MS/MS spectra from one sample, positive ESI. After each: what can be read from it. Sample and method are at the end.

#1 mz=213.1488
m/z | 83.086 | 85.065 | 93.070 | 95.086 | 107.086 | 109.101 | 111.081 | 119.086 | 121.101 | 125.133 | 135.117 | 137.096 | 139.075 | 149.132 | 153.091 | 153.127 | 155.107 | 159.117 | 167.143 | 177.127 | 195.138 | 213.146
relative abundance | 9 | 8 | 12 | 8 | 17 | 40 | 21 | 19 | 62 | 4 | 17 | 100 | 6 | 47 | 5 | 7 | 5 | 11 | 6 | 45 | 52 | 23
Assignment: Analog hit: Loliolide | CC1(C)CC(O)CC2(C)OC(=O)C=C12 | [M+H]+ | delta +16.0313 | +CH4. 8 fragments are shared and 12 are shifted. So [M+H]+ of C12H20O3. The link is tentative. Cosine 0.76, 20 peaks. tR 405 s.
Assigned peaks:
  213.146: precursor
  195.138: C12H19O2+ (H2O lost)
  177.127: C12H17O+ (2 H2O lost)
  167.143: C11H19O+ (CH2O2 lost)
  159.117: C12H15+ (3 H2O lost)
  153.127: C10H17O+ (C2H4O2 lost)
  153.091: C9H13O2+ (C3H8O lost)
  149.132: C11H17+ (CH2O2 + H2O lost)
  139.075: C8H11O2+ (C4H10O lost)
  137.096: C9H13O+ (C3H8O2 lost)
  135.117: C10H15+ (C2H6O3 lost)
  125.133: C9H17+ (C3H4O3 lost)
  121.101: C9H13+ (C3H8O3 lost)
  119.086: C9H11+ (C3H10O3 lost)
  111.081: C7H11O+
  109.101: C8H13+
  107.086: C8H11+
  95.086: C7H11+
  93.070: C7H9+

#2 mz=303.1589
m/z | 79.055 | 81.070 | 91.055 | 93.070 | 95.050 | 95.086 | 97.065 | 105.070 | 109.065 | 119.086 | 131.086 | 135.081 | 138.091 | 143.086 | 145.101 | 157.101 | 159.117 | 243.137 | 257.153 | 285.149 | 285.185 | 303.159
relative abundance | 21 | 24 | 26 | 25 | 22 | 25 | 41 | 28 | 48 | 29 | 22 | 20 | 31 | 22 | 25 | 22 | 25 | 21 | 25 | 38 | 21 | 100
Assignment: The ion is C18H23O4+. Estimated probability 1.00. tR 406 s.
Assigned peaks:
  303.159: precursor
  285.149: C18H21O3+ (H2O lost)
  257.153: C17H21O2+ (CH2O2 lost)
  159.117: C12H15+
  157.101: C12H13+
  145.101: C11H13+
  143.086: C11H11+
  135.081: C9H11O+
  131.086: C10H11+
  119.086: C9H11+
  109.065: C7H9O+
  105.070: C8H9+
  97.065: C6H9O+
  95.086: C7H11+
  95.050: C6H7O+
  93.070: C7H9+
  91.055: C7H7+
  81.070: C6H9+
  79.055: C6H7+

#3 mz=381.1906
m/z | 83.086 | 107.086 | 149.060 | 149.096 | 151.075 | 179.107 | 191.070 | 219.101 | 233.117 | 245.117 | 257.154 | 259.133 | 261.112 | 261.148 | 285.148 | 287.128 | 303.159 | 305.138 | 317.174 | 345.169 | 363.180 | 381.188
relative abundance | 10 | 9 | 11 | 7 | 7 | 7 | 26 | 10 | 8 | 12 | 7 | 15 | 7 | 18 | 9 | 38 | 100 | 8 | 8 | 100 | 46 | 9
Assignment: Likely formula C20H28O7 ([M+H]+, ion C20H29O7+). Estimated probability 0.96. tR 401 s.
Assigned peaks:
  381.188: precursor
  363.180: C20H27O6+ (H2O lost)
  345.169: C20H25O5+ (2 H2O lost)
  317.174: C19H25O4+ (CH2O2 + H2O lost)
  305.138: C17H21O5+ (C3H8O2 lost)
  303.159: C18H23O4+ (C2H6O3 lost)
  287.128: C17H19O4+ (C3H10O3 lost)
  285.148: C18H21O3+ (C2H8O4 lost)
  261.148: C16H21O3+
  261.112: C15H17O4+
  259.133: C16H19O3+
  257.154: C17H21O2+
  245.117: C15H17O3+
  233.117: C14H17O3+
  219.101: C13H15O3+
  191.070: C11H11O3+
  179.107: C11H15O2+
  151.075: C9H11O2+
  149.096: C10H13O+
  149.060: C9H9O2+
  107.086: C8H11+
  83.086: C6H11+

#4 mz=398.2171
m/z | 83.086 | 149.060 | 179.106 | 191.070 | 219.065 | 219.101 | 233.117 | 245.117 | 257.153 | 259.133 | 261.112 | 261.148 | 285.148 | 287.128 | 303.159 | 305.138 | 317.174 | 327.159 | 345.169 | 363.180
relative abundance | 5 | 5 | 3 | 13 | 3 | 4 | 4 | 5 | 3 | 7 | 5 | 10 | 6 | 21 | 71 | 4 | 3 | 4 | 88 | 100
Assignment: Likely formula C20H28O7 ([M+NH4]+, ion C20H32NO7+). Estimated probability 0.98. tR 404 s.
Assigned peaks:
  363.180: C20H27O6+ (H2O + NH3 lost)
  345.169: C20H25O5+ (2 H2O + NH3 lost)
  327.159: C20H23O4+ (H9NO3 lost)
  305.138: C17H21O5+ (C3H11NO2 lost)
  303.159: C18H23O4+ (C2H9NO3 lost)
  287.128: C17H19O4+
  285.148: C18H21O3+
  261.148: C16H21O3+
  233.117: C14H17O3+
  191.070: C11H11O3+
  149.060: C9H9O2+
  83.086: C6H11+

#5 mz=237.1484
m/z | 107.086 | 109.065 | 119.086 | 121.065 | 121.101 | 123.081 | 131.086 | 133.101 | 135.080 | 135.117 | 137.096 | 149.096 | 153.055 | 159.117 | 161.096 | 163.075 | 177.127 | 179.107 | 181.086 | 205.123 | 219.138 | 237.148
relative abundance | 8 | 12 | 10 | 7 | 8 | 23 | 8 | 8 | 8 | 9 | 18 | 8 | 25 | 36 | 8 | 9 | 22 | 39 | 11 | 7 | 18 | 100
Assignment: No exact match. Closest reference: Dihydroartemisinin, CC1CCC2C(C)C(O)OC3OC4(C)CCC1C32OO4 ([M+H-2H2O]+ 249.1485), shifted by -12.0000 (-C). (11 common, 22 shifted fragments) Ion formula C14H21O3+. The scaffold is a hypothesis. tR 405 s.
Assigned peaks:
  237.148: precursor
  219.138: C14H19O2+ (H2O lost)
  179.107: C11H15O2+ (C3H6O lost)
  177.127: C12H17O+ (C2H4O2 lost)
  161.096: C11H13O+ (C3H8O2 lost)
  159.117: C12H15+ (C2H6O3 lost)
  149.096: C10H13O+ (C4H8O2 lost)
  137.096: C9H13O+
  135.117: C10H15+
  135.080: C9H11O+
  133.101: C10H13+
  131.086: C10H11+
  123.081: C8H11O+
  121.101: C9H13+
  121.065: C8H9O+
  119.086: C9H11+
  109.065: C7H9O+
  107.086: C8H11+

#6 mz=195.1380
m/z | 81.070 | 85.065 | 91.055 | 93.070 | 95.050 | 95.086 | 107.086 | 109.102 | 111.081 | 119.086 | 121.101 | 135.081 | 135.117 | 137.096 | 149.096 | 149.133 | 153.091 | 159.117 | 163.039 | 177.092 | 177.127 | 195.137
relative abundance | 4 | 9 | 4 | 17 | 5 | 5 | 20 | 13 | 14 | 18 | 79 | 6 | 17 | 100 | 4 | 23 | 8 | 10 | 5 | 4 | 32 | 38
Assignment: The ion is C12H19O2+. Estimated probability 1.00. tR 407 s.
Assigned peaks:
  195.137: precursor
  177.127: C12H17O+ (H2O lost)
  159.117: C12H15+ (2 H2O lost)
  153.091: C9H13O2+ (C3H6 lost)
  149.133: C11H17+ (CH2O2 lost)
  149.096: C10H13O+ (C2H6O lost)
  137.096: C9H13O+ (C3H6O lost)
  135.117: C10H15+ (C2H4O2 lost)
  135.081: C9H11O+ (C3H8O lost)
  121.101: C9H13+ (C3H6O2 lost)
  119.086: C9H11+ (C3H8O2 lost)
  111.081: C7H11O+ (C5H8O lost)
  109.102: C8H13+ (C4H6O2 lost)
  107.086: C8H11+ (C4H8O2 lost)
  95.086: C7H11+
  95.050: C6H7O+
  93.070: C7H9+
  85.065: C5H9O+
  81.070: C6H9+

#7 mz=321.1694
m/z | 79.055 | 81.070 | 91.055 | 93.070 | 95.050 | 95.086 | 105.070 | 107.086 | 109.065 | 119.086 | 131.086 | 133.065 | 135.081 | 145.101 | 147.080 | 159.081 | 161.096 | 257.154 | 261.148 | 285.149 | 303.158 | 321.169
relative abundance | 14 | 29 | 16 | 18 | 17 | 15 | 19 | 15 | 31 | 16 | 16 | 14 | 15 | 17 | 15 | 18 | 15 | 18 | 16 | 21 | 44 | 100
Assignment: The ion is C18H25O5+. Estimated probability 0.99. tR 389 s.
Assigned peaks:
  321.169: precursor
  303.158: C18H23O4+ (H2O lost)
  285.149: C18H21O3+ (2 H2O lost)
  261.148: C16H21O3+ (C2H4O2 lost)
  257.154: C17H21O2+ (CH2O2 + H2O lost)
  161.096: C11H13O+
  159.081: C11H11O+
  147.080: C10H11O+
  145.101: C11H13+
  135.081: C9H11O+
  133.065: C9H9O+
  131.086: C10H11+
  119.086: C9H11+
  109.065: C7H9O+
  107.086: C8H11+
  105.070: C8H9+
  95.086: C7H11+
  95.050: C6H7O+
  93.070: C7H9+
  91.055: C7H7+
  81.070: C6H9+
  79.055: C6H7+

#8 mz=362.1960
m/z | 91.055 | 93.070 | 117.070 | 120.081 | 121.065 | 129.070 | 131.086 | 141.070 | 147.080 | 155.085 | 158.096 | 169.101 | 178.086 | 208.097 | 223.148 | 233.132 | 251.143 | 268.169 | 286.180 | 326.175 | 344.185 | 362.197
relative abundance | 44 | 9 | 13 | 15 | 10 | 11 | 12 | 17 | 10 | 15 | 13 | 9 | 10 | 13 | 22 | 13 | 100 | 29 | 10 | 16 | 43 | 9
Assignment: The ion is C20H28NO5+. Estimated probability 1.00. tR 391 s.
Assigned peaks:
  362.197: precursor
  344.185: C20H26NO4+ (H2O lost)
  326.175: C20H24NO3+ (2 H2O lost)
  286.180: C18H24NO2+ (C2H4O3 lost)
  268.169: C18H22NO+ (C2H6O4 lost)
  251.143: C18H19O+
  233.132: C18H17+
  223.148: C17H19+
  208.097: C11H14NO3+
  178.086: C10H12NO2+
  169.101: C13H13+
  158.096: C11H12N+
  155.085: C12H11+
  147.080: C10H11O+
  141.070: C11H9+
  131.086: C10H11+
  129.070: C10H9+
  121.065: C8H9O+
  117.070: C9H9+
  93.070: C7H9+
  91.055: C7H7+

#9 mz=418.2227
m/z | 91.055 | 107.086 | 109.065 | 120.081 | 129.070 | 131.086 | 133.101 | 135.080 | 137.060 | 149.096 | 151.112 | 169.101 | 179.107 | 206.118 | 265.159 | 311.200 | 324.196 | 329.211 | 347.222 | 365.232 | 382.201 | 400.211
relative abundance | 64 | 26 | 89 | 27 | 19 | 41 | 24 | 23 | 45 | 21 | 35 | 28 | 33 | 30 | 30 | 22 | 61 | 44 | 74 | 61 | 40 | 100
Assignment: The ion is C23H32NO6+. Estimated probability 0.98. tR 400 s.
Assigned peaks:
  400.211: C23H30NO5+ (H2O lost)
  382.201: C23H28NO4+ (2 H2O lost)
  347.222: C21H31O4+ (C2HNO2 lost)
  329.211: C21H29O3+ (C2H3NO3 lost)
  324.196: C21H26NO2+ (C2H6O4 lost)
  311.200: C21H27O2+
  265.159: C19H21O+
  206.118: C12H16NO2+
  179.107: C11H15O2+
  169.101: C13H13+
  151.112: C10H15O+
  149.096: C10H13O+
  137.060: C8H9O2+
  135.080: C9H11O+
  133.101: C10H13+
  131.086: C10H11+
  129.070: C10H9+
  109.065: C7H9O+
  107.086: C8H11+
  91.055: C7H7+

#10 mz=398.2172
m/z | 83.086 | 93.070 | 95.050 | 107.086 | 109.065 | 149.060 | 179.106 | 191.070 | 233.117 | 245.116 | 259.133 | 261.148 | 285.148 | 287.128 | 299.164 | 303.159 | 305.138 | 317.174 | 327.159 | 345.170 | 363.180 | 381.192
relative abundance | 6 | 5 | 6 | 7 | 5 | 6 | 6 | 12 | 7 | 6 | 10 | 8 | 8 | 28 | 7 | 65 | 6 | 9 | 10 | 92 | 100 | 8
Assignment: Likely formula C20H28O7 ([M+NH4]+, ion C20H32NO7+). Estimated probability 0.99. tR 410 s.
Assigned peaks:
  381.192: C20H29O7+ (NH3 lost)
  363.180: C20H27O6+ (H2O + NH3 lost)
  345.170: C20H25O5+ (2 H2O + NH3 lost)
  327.159: C20H23O4+ (H9NO3 lost)
  317.174: C19H25O4+ (CH7NO3 lost)
  305.138: C17H21O5+ (C3H11NO2 lost)
  303.159: C18H23O4+ (C2H9NO3 lost)
  299.164: C19H23O3+ (CH9NO4 lost)
  287.128: C17H19O4+
  285.148: C18H21O3+
  261.148: C16H21O3+
  233.117: C14H17O3+
  191.070: C11H11O3+
  179.106: C11H15O2+
  149.060: C9H9O2+
  109.065: C7H9O+
  107.086: C8H11+
  95.050: C6H7O+
  93.070: C7H9+
  83.086: C6H11+

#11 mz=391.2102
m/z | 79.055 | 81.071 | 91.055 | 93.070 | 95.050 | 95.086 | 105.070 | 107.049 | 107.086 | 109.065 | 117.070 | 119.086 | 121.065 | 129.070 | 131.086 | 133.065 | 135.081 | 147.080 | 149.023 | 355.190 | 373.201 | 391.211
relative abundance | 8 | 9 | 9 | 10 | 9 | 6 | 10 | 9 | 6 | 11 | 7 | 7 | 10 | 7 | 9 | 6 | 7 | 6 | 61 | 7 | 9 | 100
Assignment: The ion is C22H31O6+. Another ion of the same compound would help confirm this. Estimated probability 0.97. tR 404 s.
Assigned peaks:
  391.211: precursor
  373.201: C22H29O5+ (H2O lost)
  355.190: C22H27O4+ (2 H2O lost)
  149.023: C8H5O3+
  147.080: C10H11O+
  135.081: C9H11O+
  133.065: C9H9O+
  131.086: C10H11+
  129.070: C10H9+
  121.065: C8H9O+
  119.086: C9H11+
  117.070: C9H9+
  109.065: C7H9O+
  107.086: C8H11+
  107.049: C7H7O+
  105.070: C8H9+
  95.086: C7H11+
  95.050: C6H7O+
  93.070: C7H9+
  91.055: C7H7+
  81.071: C6H9+
  79.055: C6H7+

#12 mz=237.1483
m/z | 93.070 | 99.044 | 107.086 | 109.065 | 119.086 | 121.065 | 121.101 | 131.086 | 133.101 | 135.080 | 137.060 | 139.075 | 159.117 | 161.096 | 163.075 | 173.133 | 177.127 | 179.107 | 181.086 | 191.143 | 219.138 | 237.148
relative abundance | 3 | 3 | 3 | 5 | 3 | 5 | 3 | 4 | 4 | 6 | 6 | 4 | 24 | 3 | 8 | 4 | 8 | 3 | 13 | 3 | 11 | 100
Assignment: Likely formula C14H20O3 ([M+H]+, ion C14H21O3+). Estimated probability 0.90. tR 392 s.
Assigned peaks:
  237.148: precursor
  219.138: C14H19O2+ (H2O lost)
  191.143: C13H19O+ (CH2O2 lost)
  181.086: C10H13O3+ (C4H8 lost)
  179.107: C11H15O2+ (C3H6O lost)
  177.127: C12H17O+ (C2H4O2 lost)
  173.133: C13H17+ (CH2O2 + H2O lost)
  163.075: C10H11O2+ (C4H10O lost)
  161.096: C11H13O+ (C3H8O2 lost)
  159.117: C12H15+ (C2H6O3 lost)
  139.075: C8H11O2+ (C6H10O lost)
  137.060: C8H9O2+
  135.080: C9H11O+
  133.101: C10H13+
  131.086: C10H11+
  121.101: C9H13+
  121.065: C8H9O+
  119.086: C9H11+
  109.065: C7H9O+
  107.086: C8H11+
  99.044: C5H7O2+
  93.070: C7H9+

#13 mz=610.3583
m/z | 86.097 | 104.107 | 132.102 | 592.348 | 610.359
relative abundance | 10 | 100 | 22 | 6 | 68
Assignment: Formula only (level 4): ion C32H52NO10+; adduct uncertain. tR 397 s.
Assigned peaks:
  610.359: precursor
  592.348: C32H50NO9+ (H2O lost)
  132.102: C6H14NO2+
  104.107: C5H14NO+
  86.097: C5H12N+

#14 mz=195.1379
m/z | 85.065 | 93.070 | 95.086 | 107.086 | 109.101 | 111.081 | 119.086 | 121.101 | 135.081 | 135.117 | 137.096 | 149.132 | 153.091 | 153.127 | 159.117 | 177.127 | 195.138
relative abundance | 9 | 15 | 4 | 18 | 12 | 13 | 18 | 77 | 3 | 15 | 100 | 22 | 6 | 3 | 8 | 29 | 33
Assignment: The ion is C12H19O2+. Estimated probability 1.00. tR 401 s.
Assigned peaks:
  195.138: precursor
  177.127: C12H17O+ (H2O lost)
  159.117: C12H15+ (2 H2O lost)
  153.091: C9H13O2+ (C3H6 lost)
  149.132: C11H17+ (CH2O2 lost)
  137.096: C9H13O+ (C3H6O lost)
  135.117: C10H15+ (C2H4O2 lost)
  121.101: C9H13+ (C3H6O2 lost)
  119.086: C9H11+ (C3H8O2 lost)
  111.081: C7H11O+ (C5H8O lost)
  109.101: C8H13+ (C4H6O2 lost)
  107.086: C8H11+ (C4H8O2 lost)
  95.086: C7H11+
  93.070: C7H9+
  85.065: C5H9O+

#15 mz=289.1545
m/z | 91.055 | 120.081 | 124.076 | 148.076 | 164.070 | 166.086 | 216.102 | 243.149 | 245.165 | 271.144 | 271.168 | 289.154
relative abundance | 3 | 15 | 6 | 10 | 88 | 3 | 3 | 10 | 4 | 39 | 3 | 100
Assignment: The ion is C16H21N2O3+. Estimated probability 0.99. tR 391 s.
Assigned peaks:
  289.154: precursor
  271.144: C16H19N2O2+ (H2O lost)
  245.165: C15H21N2O+ (CO2 lost)
  243.149: C15H19N2O+ (CH2O2 lost)
  164.070: C9H10NO2+
  148.076: C9H10NO+
  124.076: C7H10NO+

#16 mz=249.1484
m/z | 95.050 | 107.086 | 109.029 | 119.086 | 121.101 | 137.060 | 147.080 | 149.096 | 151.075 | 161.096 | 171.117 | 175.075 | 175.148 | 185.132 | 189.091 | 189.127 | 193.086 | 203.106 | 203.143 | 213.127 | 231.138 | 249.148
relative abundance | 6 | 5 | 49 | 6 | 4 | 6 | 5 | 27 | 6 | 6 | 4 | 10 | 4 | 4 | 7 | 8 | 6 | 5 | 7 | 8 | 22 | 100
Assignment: Likely formula C15H20O3 ([M+H]+, ion C15H21O3+). Estimated probability 0.84. tR 390 s.
Assigned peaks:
  249.148: precursor
  231.138: C15H19O2+ (H2O lost)
  213.127: C15H17O+ (2 H2O lost)
  203.143: C14H19O+ (CH2O2 lost)
  203.106: C13H15O2+ (C2H6O lost)
  193.086: C11H13O3+ (C4H8 lost)
  189.127: C13H17O+ (C2H4O2 lost)
  189.091: C12H13O2+ (C3H8O lost)
  185.132: C14H17+ (CH2O2 + H2O lost)
  175.148: C13H19+ (C2H2O3 lost)
  175.075: C11H11O2+ (C4H10O lost)
  171.117: C13H15+ (C2H6O3 lost)
  161.096: C11H13O+ (C4H8O2 lost)
  151.075: C9H11O2+ (C6H10O lost)
  149.096: C10H13O+
  147.080: C10H11O+
  137.060: C8H9O2+
  121.101: C9H13+
  119.086: C9H11+
  109.029: C6H5O2+
  107.086: C8H11+
  95.050: C6H7O+

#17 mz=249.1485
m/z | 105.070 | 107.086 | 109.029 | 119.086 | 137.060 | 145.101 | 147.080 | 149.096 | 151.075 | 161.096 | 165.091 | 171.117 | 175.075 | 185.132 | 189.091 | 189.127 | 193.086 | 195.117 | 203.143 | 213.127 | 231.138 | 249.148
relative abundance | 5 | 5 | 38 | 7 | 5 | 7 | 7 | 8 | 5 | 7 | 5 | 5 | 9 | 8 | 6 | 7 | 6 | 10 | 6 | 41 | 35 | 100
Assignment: Likely formula C15H20O3 ([M+H]+, ion C15H21O3+). Estimated probability 0.82. tR 397 s.
Assigned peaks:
  249.148: precursor
  231.138: C15H19O2+ (H2O lost)
  213.127: C15H17O+ (2 H2O lost)
  203.143: C14H19O+ (CH2O2 lost)
  195.117: C15H15+ (3 H2O lost)
  193.086: C11H13O3+ (C4H8 lost)
  189.127: C13H17O+ (C2H4O2 lost)
  189.091: C12H13O2+ (C3H8O lost)
  185.132: C14H17+ (CH2O2 + H2O lost)
  175.075: C11H11O2+ (C4H10O lost)
  171.117: C13H15+ (C2H6O3 lost)
  165.091: C10H13O2+ (C5H8O lost)
  161.096: C11H13O+ (C4H8O2 lost)
  151.075: C9H11O2+ (C6H10O lost)
  149.096: C10H13O+
  147.080: C10H11O+
  145.101: C11H13+
  137.060: C8H9O2+
  119.086: C9H11+
  109.029: C6H5O2+
  107.086: C8H11+
  105.070: C8H9+

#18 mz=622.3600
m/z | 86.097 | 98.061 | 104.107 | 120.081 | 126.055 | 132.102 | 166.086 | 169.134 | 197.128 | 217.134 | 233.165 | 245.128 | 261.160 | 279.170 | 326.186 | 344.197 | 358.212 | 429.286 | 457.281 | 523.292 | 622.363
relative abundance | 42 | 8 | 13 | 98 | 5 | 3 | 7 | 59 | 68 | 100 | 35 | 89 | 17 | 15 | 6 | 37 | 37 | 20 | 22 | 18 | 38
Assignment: Likely formula C34H47N5O6 ([M+H]+, ion C34H48N5O6+). Class: Polypeptides. Estimated probability 0.99. tR 396 s.
Assigned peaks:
  622.363: precursor
  523.292: C29H39N4O5+ (C5H9NO lost)
  457.281: C25H37N4O4+
  429.286: C24H37N4O3+
  358.212: C20H28N3O3+
  344.197: C19H26N3O3+
  326.186: C19H24N3O2+
  279.170: C15H23N2O3+
  261.160: C15H21N2O2+
  245.128: C14H17N2O2+
  233.165: C14H21N2O+
  217.134: C13H17N2O+
  197.128: C10H17N2O2+
  169.134: C9H17N2O+
  166.086: C9H12NO2+
  126.055: C6H8NO2+
  104.107: C5H14NO+
  98.061: C5H8NO+
  86.097: C5H12N+

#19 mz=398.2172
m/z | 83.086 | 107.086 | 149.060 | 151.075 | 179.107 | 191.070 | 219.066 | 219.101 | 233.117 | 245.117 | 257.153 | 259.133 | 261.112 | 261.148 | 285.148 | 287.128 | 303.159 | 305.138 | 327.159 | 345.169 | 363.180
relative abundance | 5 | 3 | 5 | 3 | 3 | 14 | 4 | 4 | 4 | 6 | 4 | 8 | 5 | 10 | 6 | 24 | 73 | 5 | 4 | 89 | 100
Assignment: Likely formula C20H28O7 ([M+NH4]+, ion C20H32NO7+). Estimated probability 0.98. tR 398 s.
Assigned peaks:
  363.180: C20H27O6+ (H2O + NH3 lost)
  345.169: C20H25O5+ (2 H2O + NH3 lost)
  305.138: C17H21O5+ (C3H11NO2 lost)
  303.159: C18H23O4+ (C2H9NO3 lost)
  287.128: C17H19O4+
  285.148: C18H21O3+
  261.148: C16H21O3+
  233.117: C14H17O3+
  219.101: C13H15O3+
  191.070: C11H11O3+
  149.060: C9H9O2+
  83.086: C6H11+

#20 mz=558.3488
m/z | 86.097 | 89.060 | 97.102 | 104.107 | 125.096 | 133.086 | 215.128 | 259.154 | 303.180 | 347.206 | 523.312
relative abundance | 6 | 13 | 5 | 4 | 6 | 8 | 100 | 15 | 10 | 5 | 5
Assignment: Likely formula C25H48O12 ([M+NH4]+, ion C25H52NO12+). Estimated probability 0.99. tR 403 s.
Assigned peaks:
  523.312: C25H47O11+ (H2O + NH3 lost)
  303.180: C15H27O6+
  259.154: C13H23O5+
  215.128: C11H19O4+
  133.086: C6H13O3+
  125.096: C8H13O+
  97.102: C7H13+
  89.060: C4H9O2+
Candidates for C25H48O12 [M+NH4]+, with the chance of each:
  O=C(O)CCCCCCCC(=O)OCCOCCOCCOCCOCCOCCOCCOCCO (in silico) 0.13
  O=C(CCCCCCCC(=O)OCCOCCOCCOCCO)OCCOCCOCCOCCO (in silico) 0.09
  none of these 0.78

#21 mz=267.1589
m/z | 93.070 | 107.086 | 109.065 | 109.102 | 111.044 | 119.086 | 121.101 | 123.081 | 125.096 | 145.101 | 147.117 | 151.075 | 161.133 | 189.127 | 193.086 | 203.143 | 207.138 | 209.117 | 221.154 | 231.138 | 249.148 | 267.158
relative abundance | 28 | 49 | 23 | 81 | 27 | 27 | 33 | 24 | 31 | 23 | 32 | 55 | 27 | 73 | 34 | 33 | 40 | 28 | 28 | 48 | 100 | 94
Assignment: The ion is C15H23O4+. Estimated probability 1.00. tR 402 s.
Assigned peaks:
  267.158: precursor
  249.148: C15H21O3+ (H2O lost)
  231.138: C15H19O2+ (2 H2O lost)
  221.154: C14H21O2+ (CH2O2 lost)
  209.117: C12H17O3+ (C3H6O lost)
  207.138: C13H19O2+ (C2H4O2 lost)
  203.143: C14H19O+ (CH2O2 + H2O lost)
  193.086: C11H13O3+ (C4H10O lost)
  189.127: C13H17O+ (C2H6O3 lost)
  161.133: C12H17+
  151.075: C9H11O2+
  147.117: C11H15+
  145.101: C11H13+
  125.096: C8H13O+
  123.081: C8H11O+
  121.101: C9H13+
  119.086: C9H11+
  111.044: C6H7O2+
  109.102: C8H13+
  109.065: C7H9O+
  107.086: C8H11+
  93.070: C7H9+

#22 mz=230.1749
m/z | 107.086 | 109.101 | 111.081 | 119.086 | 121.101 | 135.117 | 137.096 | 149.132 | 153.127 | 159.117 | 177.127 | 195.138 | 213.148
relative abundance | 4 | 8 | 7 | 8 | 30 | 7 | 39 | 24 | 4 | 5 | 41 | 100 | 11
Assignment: Likely formula C12H20O3 ([M+NH4]+, ion C12H24NO3+). Class: Lactones. Estimated probability 0.97. tR 405 s.
Assigned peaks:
  213.148: C12H21O3+ (NH3 lost)
  195.138: C12H19O2+ (H2O + NH3 lost)
  177.127: C12H17O+ (2 H2O + NH3 lost)
  159.117: C12H15+ (H9NO3 lost)
  149.132: C11H17+ (CH7NO3 lost)
  137.096: C9H13O+ (C3H11NO2 lost)
  135.117: C10H15+ (C2H9NO3 lost)
  121.101: C9H13+
  119.086: C9H11+
  111.081: C7H11O+
  109.101: C8H13+
  107.086: C8H11+

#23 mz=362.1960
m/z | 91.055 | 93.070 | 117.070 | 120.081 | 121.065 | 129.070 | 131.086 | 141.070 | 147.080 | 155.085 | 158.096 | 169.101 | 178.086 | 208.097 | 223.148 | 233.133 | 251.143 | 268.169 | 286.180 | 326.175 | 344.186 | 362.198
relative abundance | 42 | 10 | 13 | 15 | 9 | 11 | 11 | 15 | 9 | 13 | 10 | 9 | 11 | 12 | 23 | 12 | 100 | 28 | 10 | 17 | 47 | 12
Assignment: The ion is C20H28NO5+. Estimated probability 1.00. tR 402 s.
Assigned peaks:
  362.198: precursor
  344.186: C20H26NO4+ (H2O lost)
  326.175: C20H24NO3+ (2 H2O lost)
  286.180: C18H24NO2+ (C2H4O3 lost)
  268.169: C18H22NO+ (C2H6O4 lost)
  251.143: C18H19O+
  233.133: C18H17+
  223.148: C17H19+
  208.097: C11H14NO3+
  178.086: C10H12NO2+
  169.101: C13H13+
  158.096: C11H12N+
  155.085: C12H11+
  147.080: C10H11O+
  141.070: C11H9+
  131.086: C10H11+
  129.070: C10H9+
  121.065: C8H9O+
  117.070: C9H9+
  93.070: C7H9+
  91.055: C7H7+

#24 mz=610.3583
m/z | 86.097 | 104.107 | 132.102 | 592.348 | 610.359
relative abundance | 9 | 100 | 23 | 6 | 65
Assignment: The ion is best explained as C32H52NO10+. tR 404 s.
Assigned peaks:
  610.359: precursor
  592.348: C32H50NO9+ (H2O lost)
  132.102: C6H14NO2+
  104.107: C5H14NO+
  86.097: C5H12N+

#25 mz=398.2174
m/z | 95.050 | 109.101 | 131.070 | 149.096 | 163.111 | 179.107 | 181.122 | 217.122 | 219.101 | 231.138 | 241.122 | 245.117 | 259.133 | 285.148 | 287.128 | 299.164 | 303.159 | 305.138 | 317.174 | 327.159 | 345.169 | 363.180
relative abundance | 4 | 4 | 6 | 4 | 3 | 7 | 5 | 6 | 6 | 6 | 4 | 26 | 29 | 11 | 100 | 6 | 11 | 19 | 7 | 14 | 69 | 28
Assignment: Likely formula C20H28O7 ([M+NH4]+, ion C20H32NO7+). Estimated probability 0.97. tR 392 s.
Assigned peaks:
  363.180: C20H27O6+ (H2O + NH3 lost)
  345.169: C20H25O5+ (2 H2O + NH3 lost)
  327.159: C20H23O4+ (H9NO3 lost)
  317.174: C19H25O4+ (CH7NO3 lost)
  305.138: C17H21O5+ (C3H11NO2 lost)
  303.159: C18H23O4+ (C2H9NO3 lost)
  299.164: C19H23O3+ (CH9NO4 lost)
  287.128: C17H19O4+
  285.148: C18H21O3+
  231.138: C15H19O2+
  219.101: C13H15O3+
  217.122: C14H17O2+
  181.122: C11H17O2+
  179.107: C11H15O2+
  149.096: C10H13O+
  131.070: C6H11O3+
  95.050: C6H7O+

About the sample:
Study organism: Lingulodinium
Instrument: Q Exactive
Setting: coastal pier, red tide bloom
Method: positive mode
Material: seawater dissolved organic matter (PPL extracted)
Project: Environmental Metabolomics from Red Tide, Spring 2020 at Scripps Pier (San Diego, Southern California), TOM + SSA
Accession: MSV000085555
